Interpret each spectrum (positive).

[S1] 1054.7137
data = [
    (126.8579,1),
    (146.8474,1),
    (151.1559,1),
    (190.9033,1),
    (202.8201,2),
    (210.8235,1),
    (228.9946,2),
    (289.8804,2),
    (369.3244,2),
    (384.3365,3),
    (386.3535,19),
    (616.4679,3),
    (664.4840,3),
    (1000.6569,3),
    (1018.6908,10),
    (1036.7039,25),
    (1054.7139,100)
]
Unassigned. It comes off at 8.5 min.

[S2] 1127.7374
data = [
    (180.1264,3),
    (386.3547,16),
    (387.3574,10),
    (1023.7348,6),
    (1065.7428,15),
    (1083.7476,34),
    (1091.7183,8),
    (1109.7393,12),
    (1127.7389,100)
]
No confident match or formula. It comes off at 8.5 min.

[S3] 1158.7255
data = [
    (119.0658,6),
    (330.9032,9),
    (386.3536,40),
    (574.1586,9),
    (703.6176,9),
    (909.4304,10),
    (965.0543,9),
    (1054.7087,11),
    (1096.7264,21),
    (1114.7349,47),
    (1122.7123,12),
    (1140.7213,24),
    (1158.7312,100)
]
Unassigned. It comes off at 8.5 min.

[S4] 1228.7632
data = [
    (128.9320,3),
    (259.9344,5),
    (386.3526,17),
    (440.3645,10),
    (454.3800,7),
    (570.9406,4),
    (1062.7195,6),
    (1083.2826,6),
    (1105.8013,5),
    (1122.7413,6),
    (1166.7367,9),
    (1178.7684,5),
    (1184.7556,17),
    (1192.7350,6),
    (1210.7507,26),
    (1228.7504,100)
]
Not annotated. It comes off at 8.8 min.

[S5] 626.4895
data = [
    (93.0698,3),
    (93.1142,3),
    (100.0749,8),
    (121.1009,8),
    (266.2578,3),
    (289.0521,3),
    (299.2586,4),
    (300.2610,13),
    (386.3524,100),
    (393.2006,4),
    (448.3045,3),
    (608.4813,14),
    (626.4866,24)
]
No annotation. It comes off at 8.8 min.

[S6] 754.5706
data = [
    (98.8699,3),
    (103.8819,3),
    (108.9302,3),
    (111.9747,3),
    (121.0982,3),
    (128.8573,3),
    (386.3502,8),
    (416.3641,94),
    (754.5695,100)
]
Not annotated. It comes off at 8.8 min.

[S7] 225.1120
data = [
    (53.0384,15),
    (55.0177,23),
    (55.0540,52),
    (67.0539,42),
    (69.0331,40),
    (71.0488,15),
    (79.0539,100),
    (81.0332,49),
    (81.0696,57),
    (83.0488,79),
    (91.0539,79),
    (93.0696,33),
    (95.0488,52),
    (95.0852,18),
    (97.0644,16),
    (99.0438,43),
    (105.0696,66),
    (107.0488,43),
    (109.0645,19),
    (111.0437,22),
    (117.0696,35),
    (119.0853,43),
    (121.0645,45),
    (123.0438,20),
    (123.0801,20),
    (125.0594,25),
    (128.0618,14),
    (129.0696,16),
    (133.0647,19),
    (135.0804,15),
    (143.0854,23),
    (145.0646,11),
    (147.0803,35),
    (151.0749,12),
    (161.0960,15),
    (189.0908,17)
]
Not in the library, but it fragments like Jasmonic acid (CCC=CCC1C(=O)CCC1CC(=O)O) offset by +13.9793 = +O -H2. 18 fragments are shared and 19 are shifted. Formula C12H16O4, [M+H]+. Suggests CH2 oxidized to a carbonyl. Treat the relationship as a lead only. It comes off at 8.8 min.
Peak formulas, by exact mass: 53.0384: C4H5+ | 55.0177: C3H3O+ | 55.0540: C4H7+ | 67.0539: C5H7+ | 69.0331: C4H5O+ | 71.0488: C4H7O+ | 79.0539: C6H7+ | 81.0332: C5H5O+ | 81.0696: C6H9+ | 83.0488: C5H7O+ | 91.0539: C7H7+ | 93.0696: C7H9+ | 95.0488: C6H7O+ | 95.0852: C7H11+ | 97.0644: C6H9O+ | 99.0438: C5H7O2+ | 105.0696: C8H9+ | 107.0488: C7H7O+ | 109.0645: C7H9O+ | 111.0437: C6H7O2+ | 117.0696: C9H9+ | 119.0853: C9H11+ | 121.0645: C8H9O+ | 123.0438: C7H7O2+ | 123.0801: C8H11O+ | 129.0696: C10H9+ (C2H8O4 lost) | 133.0647: C9H9O+ (C3H8O3 lost) | 135.0804: C9H11O+ (C3H6O3 lost) | 145.0646: C10H9O+ (C2H8O3 lost) | 147.0803: C10H11O+ (C2H6O3 lost) | 151.0749: C9H11O2+ (C3H6O2 lost) | 161.0960: C11H13O+ (CH2O2 + H2O lost)

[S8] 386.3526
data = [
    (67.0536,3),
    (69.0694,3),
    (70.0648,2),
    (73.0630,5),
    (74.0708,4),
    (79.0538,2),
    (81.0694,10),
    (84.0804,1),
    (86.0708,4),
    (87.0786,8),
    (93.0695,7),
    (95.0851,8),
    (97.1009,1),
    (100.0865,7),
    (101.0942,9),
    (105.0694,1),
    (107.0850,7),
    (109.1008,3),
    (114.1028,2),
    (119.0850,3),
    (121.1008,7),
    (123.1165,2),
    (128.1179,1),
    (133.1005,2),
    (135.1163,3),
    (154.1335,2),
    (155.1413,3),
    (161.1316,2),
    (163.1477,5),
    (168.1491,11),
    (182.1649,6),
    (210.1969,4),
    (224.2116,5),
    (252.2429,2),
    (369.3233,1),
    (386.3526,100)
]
Tentative composition C25H44N3+. Possibly formed in the source. Confidence 0.77. It comes off at 8.8 min.
Peak formulas, by exact mass: 67.0536: C5H7+ | 69.0694: C5H9+ | 70.0648: C4H8N+ | 79.0538: C6H7+ | 81.0694: C6H9+ | 84.0804: C5H10N+ | 86.0708: C3H8N3+ | 93.0695: C7H9+ | 95.0851: C7H11+ | 97.1009: C7H13+ | 100.0865: C4H10N3+ | 105.0694: C8H9+ | 107.0850: C8H11+ | 109.1008: C8H13+ | 114.1028: C5H12N3+ | 119.0850: C9H11+ | 121.1008: C9H13+ | 123.1165: C9H15+ | 128.1179: C6H14N3+ | 133.1005: C10H13+ | 135.1163: C10H15+ | 154.1335: C8H16N3+ | 161.1316: C12H17+ | 163.1477: C12H19+ | 168.1491: C9H18N3+ | 182.1649: C10H20N3+ | 210.1969: C12H24N3+ | 224.2116: C13H26N3+ | 252.2429: C15H30N3+ | 386.3526: C25H44N3+ precursor

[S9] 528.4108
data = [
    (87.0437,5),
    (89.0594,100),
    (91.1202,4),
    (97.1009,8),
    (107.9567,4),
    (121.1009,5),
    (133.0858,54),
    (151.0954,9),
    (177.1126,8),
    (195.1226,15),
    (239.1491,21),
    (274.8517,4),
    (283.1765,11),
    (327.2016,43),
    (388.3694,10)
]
C26H58NO9+; most likely C26H54O9 as [M+NH4]+. No structure assigned. Confidence 0.94. It comes off at 9.1 min.
Peak formulas, by exact mass: 87.0437: C4H7O2+ | 89.0594: C4H9O2+ | 97.1009: C7H13+ | 121.1009: C9H13+ | 133.0858: C6H13O3+ | 151.0954: C6H15O4+ | 177.1126: C8H17O4+ | 195.1226: C8H19O5+ | 239.1491: C10H23O6+ | 283.1765: C15H25NO4+• | 327.2016: C14H31O8+
Structure candidates for C26H54O9 [M+NH4]+, most likely first: 0.15 CCCCCCCCCCC(O)COCCOCCOCCOCCOCCOCCOCCO | 0.05 OCCCCCCCCCCCCOCCOCCOCCOCCOCCOCCOCCO (in silico) | 0.03 CCCCCCCCCCCC(O)OCCOCCOCCOCCOCCOCCOCCO (in silico) | 0.77 not listed

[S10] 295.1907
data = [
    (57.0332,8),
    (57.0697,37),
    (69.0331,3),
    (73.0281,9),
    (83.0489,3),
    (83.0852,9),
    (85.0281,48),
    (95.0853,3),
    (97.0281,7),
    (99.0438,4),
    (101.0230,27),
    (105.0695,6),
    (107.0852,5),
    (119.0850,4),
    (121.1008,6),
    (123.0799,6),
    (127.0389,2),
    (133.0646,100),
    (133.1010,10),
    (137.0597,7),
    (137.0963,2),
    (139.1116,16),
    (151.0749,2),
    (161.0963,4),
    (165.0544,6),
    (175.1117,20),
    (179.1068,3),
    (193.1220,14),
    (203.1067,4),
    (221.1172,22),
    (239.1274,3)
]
Composition C17H27O4+; not identified further. Confidence 0.99. It comes off at 9.2 min.
Peak formulas, by exact mass: 57.0332: C3H5O+ | 57.0697: C4H9+ | 73.0281: C3H5O2+ | 83.0852: C6H11+ | 85.0281: C4H5O2+ | 97.0281: C5H5O2+ | 101.0230: C4H5O3+ | 105.0695: C8H9+ | 107.0852: C8H11+ | 119.0850: C9H11+ | 121.1008: C9H13+ | 123.0799: C8H11O+ | 133.0646: C9H9O+ | 133.1010: C10H13+ | 137.0597: C8H9O2+ | 139.1116: C9H15O+ | 161.0963: C11H13O+ | 165.0544: C9H9O3+ | 175.1117: C12H15O+ | 193.1220: C12H17O2+ | 221.1172: C13H17O3+ (C4H10O lost)

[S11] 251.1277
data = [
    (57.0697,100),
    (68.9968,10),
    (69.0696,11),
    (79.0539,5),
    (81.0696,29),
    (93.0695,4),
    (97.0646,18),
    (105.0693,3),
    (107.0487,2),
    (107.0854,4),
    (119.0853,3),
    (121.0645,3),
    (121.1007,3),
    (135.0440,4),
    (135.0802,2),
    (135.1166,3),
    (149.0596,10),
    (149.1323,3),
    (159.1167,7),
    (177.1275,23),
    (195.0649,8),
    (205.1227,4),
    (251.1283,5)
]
C14H19O4+; most likely C14H18O4 as [M+H]+. No structure assigned. Confidence 0.99. It comes off at 9.3 min.
Peak formulas, by exact mass: 57.0697: C4H9+ | 68.9968: C3HO2+ | 69.0696: C5H9+ | 79.0539: C6H7+ | 81.0696: C6H9+ | 97.0646: C6H9O+ | 135.0440: C8H7O2+ | 149.0596: C9H9O2+ | 159.1167: C12H15+ (C2H4O4 lost) | 177.1275: C12H17O+ (C2H2O3 lost) | 195.0649: C10H11O4+ (C4H8 lost) | 205.1227: C13H17O2+ (CH2O2 lost) | 251.1283: C14H19O4+ precursor
Structure candidates for C14H18O4 [M+H]+, most likely first: 0.10 3,6-ditert-butylfuro[3,2-b]furan-2,5-dione, CC(C)(C)C1=C2OC(=O)C(C(C)(C)C)=C2OC1=O | 0.07 1,4-ditert-butylfuro[3,4-c]furan-3,6-dione, CC(C)(C)C1=C2C(=O)OC(C(C)(C)C)=C2C(=O)O1 | 0.06 C=CC1(C)COC(=O)C12OC(C(C)CC)=CC2=O | 0.77 not listed

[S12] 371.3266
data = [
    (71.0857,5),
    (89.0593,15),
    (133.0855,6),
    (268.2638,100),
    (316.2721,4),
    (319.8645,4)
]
Composition C21H43N2O3+; not identified further. Confidence 0.99. It comes off at 9.3 min.
Peak formulas, by exact mass: 71.0857: C5H11+ | 268.2638: C17H34NO+

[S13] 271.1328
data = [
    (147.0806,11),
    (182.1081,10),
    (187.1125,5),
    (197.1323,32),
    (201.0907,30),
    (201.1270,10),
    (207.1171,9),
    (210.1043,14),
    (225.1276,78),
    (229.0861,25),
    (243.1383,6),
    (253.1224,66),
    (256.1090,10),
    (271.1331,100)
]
Composition C17H19O3+; not identified further. Confidence 0.99. It comes off at 9.3 min.
Peak formulas, by exact mass: 147.0806: C10H11O+ | 182.1081: C14H14+• | 197.1323: C15H17+ (C2H2O3 lost) | 201.0907: C13H13O2+ (C4H6O lost) | 201.1270: C14H17O+ (C3H2O2 lost) | 207.1171: C16H15+ (CH2O2 + H2O lost) | 210.1043: C15H14O+• | 225.1276: C16H17O+ (CH2O2 lost) | 229.0861: C14H13O3+ (C3H6 lost) | 243.1383: C16H19O2+ (CO lost) | 253.1224: C17H17O2+ (H2O lost) | 256.1090: C16H16O3+• | 271.1331: C17H19O3+ precursor

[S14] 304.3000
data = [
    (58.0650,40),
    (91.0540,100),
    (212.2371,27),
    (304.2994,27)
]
Benzododecinium, CCCCCCCCCCCC[N+](C)(C)Cc1ccccc1 or a close isomer (C21H38N, [M]+). Likely class: Benzene and substituted derivatives. Confidence 0.97. It comes off at 9.4 min.
Peak formulas, by exact mass: 58.0650: C3H8N+ | 91.0540: C7H7+ | 212.2371: C14H30N+ (C7H8 lost) | 304.2994: C21H38N+ precursor
Structure candidates for C21H38N [M]+, most likely first: 0.97 Benzododecinium, CCCCCCCCCCCC[N+](C)(C)Cc1ccccc1 | 0.03 not listed

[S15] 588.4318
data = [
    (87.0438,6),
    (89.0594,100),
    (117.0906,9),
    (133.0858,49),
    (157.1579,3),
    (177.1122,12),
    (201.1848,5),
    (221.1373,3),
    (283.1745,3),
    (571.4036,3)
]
C28H62NO11+; most likely C28H58O11 as [M+NH4]+. No structure assigned. Likely class: Organooxygen compounds. Confidence 0.96. It comes off at 9.4 min.
Peak formulas, by exact mass: 87.0438: C4H7O2+ | 89.0594: C4H9O2+ | 117.0906: C6H13O2+ | 133.0858: C6H13O3+ | 177.1122: C8H17O4+ | 201.1848: C12H25O2+
Structure candidates for C28H58O11 [M+NH4]+, most likely first: 0.35 CCCCCCCCOCCOCCOCCOCCOCCOCCOCCOCCOCCOCCO | 0.07 CCCCC(CC)COCCOCCOCCOCCOCCOCCOCCOCCOCCOCCO | 0.58 not listed

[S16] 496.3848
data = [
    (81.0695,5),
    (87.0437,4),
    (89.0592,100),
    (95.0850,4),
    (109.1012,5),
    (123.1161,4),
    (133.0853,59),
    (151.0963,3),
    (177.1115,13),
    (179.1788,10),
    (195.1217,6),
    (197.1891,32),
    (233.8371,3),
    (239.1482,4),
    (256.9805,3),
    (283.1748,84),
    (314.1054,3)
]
C25H54NO8+; most likely C25H50O8 as [M+NH4]+. No structure assigned. Confidence 0.93. It comes off at 9.4 min.
Peak formulas, by exact mass: 81.0695: C6H9+ | 87.0437: C4H7O2+ | 89.0592: C4H9O2+ | 95.0850: C7H11+ | 109.1012: C8H13+ | 133.0853: C6H13O3+ | 177.1115: C8H17O4+ | 179.1788: C13H23+ | 195.1217: C8H19O5+ | 197.1891: C13H25O+ | 239.1482: C10H23O6+ | 283.1748: C12H27O7+

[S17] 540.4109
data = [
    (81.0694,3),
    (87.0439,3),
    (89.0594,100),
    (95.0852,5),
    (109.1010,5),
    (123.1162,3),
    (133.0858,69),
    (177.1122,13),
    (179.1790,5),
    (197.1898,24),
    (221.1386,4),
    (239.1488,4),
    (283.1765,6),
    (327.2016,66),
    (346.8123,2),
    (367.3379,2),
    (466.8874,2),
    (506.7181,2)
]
C27H58NO9+; most likely C27H54O9 as [M+NH4]+. No structure assigned. Likely class: Carboxylic acids and derivatives. Confidence 0.95. It comes off at 9.4 min.
Peak formulas, by exact mass: 89.0594: C4H9O2+ | 95.0852: C7H11+ | 109.1010: C8H13+ | 133.0858: C6H13O3+ | 177.1122: C8H17O4+ | 179.1790: C13H23+ | 197.1898: C13H25O+ | 239.1488: C10H23O6+ | 327.2016: C14H31O8+
Structure candidates for C27H54O9 [M+NH4]+, most likely first: 0.27 CCCCCCCCCCCCCOCCOCCOCCOCCOCCOCCOCC(=O)O | 0.03 CCCCCCCCCCCCCOC(=O)COCCOCCOCCOCCOCCOCCO (in silico) | 0.70 not listed

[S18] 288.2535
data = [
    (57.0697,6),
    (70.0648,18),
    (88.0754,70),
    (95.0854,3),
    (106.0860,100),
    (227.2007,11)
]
Putatively Lauryl diethanolamide (C16H33NO3, [M+H]+): CCCCCCCCCCCC(=O)N(CCO)CCO Chain isomers are possible. (Lipids and lipid-like molecules / Fatty Acyls). It comes off at 9.4 min.
Peak formulas, by exact mass: 57.0697: C4H9+ | 70.0648: C4H8N+ | 88.0754: C4H10NO+ | 95.0854: C7H11+ | 106.0860: C4H12NO2+ | 227.2007: C14H27O2+ (C2H7NO lost)

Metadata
Species: Amycolatopsis japonicum
Acquired on: Orbitrap ID-X
Preparation in this study: Agar plate cultures sampled spatially; non-targeted LC-MS/MS on Orbitrap ID-X.
Genotype: EDDS gene deletion mutant
Setting: agar plate
Project: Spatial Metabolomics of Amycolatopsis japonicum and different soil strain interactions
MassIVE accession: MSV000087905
